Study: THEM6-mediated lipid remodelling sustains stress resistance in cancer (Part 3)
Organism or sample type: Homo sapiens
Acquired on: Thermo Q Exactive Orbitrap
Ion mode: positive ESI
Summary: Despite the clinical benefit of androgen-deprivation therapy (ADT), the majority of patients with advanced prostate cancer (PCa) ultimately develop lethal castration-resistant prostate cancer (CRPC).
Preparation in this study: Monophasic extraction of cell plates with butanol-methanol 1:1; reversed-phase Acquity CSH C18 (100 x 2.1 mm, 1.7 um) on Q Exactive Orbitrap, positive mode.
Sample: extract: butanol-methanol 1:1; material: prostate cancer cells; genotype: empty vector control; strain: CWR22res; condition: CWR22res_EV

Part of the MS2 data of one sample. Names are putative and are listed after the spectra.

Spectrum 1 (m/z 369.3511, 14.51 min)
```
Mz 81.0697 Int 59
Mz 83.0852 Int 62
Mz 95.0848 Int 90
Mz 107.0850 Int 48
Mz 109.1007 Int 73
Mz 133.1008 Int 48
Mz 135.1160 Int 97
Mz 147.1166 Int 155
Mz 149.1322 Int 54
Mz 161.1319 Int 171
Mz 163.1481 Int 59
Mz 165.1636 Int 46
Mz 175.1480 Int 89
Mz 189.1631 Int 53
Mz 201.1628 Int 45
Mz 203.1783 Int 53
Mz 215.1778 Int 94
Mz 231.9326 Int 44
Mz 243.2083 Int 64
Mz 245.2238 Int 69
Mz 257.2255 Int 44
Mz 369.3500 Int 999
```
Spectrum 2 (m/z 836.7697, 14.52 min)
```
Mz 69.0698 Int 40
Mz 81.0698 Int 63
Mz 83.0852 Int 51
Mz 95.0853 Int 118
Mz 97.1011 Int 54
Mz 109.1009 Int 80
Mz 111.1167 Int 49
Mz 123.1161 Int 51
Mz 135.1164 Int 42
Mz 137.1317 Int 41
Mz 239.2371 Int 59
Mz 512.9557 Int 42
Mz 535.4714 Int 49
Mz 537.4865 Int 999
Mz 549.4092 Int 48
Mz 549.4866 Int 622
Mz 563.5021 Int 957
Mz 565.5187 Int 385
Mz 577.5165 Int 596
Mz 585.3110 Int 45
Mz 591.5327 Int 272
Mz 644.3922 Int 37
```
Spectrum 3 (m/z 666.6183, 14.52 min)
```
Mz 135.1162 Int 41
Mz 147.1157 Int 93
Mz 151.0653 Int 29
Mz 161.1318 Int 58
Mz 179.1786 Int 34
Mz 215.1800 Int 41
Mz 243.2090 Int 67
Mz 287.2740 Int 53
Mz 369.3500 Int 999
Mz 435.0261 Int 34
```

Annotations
1 (369.3511): The ion is C27H45+. Likely class: Steroids and steroid derivatives. Possibly formed in the source. Estimated probability 1.00.
Annotated peaks: 81.0697 = C6H9+ | 83.0852 = C6H11+ | 95.0848 = C7H11+ | 107.0850 = C8H11+ | 109.1007 = C8H13+ | 133.1008 = C10H13+ | 135.1160 = C10H15+ | 147.1166 = C11H15+ | 149.1322 = C11H17+ | 161.1319 = C12H17+ | 163.1481 = C12H19+ | 165.1636 = C12H21+ | 175.1480 = C13H19+ loss of C14H26 | 189.1631 = C14H21+ loss of C13H24 | 201.1628 = C15H21+ loss of C12H24 | 203.1783 = C15H23+ loss of C12H22 | 215.1778 = C16H23+ loss of C11H22 | 257.2255 = C19H29+ loss of C8H16 | 369.3500 = C27H45+ precursor
2 (836.7697): Level 3: TG 49:1 | C52H98O6 | [M+NH4]+.
Annotated peaks: 81.0698 = C6H9+ | 83.0852 = C6H11+ | 95.0853 = C7H11+ | 97.1011 = C7H13+ | 109.1009 = C8H13+ | 111.1167 = C8H15+ | 123.1161 = C9H15+ | 135.1164 = C10H15+ | 137.1317 = C10H17+ | 239.2371 = C16H31O+ | 535.4714 = C34H63O4+ | 537.4865 = C34H65O4+ | 549.4866 = C35H65O4+ | 563.5021 = C36H67O4+ | 565.5187 = C36H69O4+ | 577.5165 = C37H69O4+ | 591.5327 = C38H71O4+
3 (666.6183): Fragments are those of a cholesteryl ester. Mass fits CE 18:2, C45H76O2, as [M+NH4]+.
Annotated peaks: 135.1162 = C10H15+ | 147.1157 = C11H15+ | 161.1318 = C12H17+ | 243.2090 = C18H27+ | 369.3500 = C27H45+
